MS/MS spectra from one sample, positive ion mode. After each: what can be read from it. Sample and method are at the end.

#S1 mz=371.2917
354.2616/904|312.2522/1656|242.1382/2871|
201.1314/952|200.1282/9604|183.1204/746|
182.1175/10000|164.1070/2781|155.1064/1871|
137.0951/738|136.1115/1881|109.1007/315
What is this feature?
Composition C20H39N2O4+; not identified further. Retention 8.8 min.
Peak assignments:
242.1382 C12H20NO4+
200.1282 C10H18NO3+
182.1175 C10H16NO2+
164.1070 C10H14NO+
155.1064 C9H15O2+

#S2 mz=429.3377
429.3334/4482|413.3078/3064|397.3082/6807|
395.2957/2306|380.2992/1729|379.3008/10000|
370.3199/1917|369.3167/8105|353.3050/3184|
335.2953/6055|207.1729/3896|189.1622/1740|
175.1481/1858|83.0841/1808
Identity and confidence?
Composition C28H45O3+; not identified further. Retention 8.8 min.
Peak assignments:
429.3334 precursor
413.3078 C27H41O3+
395.2957 C27H39O2+
379.3008 C27H39O+
369.3167 C26H41O+
353.3050 C22H41O3+
335.2953 C22H39O2+

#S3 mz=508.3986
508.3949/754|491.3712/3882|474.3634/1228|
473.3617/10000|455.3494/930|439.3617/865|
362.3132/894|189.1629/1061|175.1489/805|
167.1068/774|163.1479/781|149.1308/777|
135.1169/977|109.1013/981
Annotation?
Ion C30H54NO5+, likely [M+NH4]+ of C30H50O5; structure open. Retention 8.8 min.
Peak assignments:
473.3617 C30H49O4+
167.1068 C10H15O2+
109.1013 C8H13+

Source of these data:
Source given for the study: eudicotyledons
Mass spectrometer: Maxis II q-TOF
Preparation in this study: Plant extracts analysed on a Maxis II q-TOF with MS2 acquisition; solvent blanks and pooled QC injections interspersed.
Study: Various plant parts
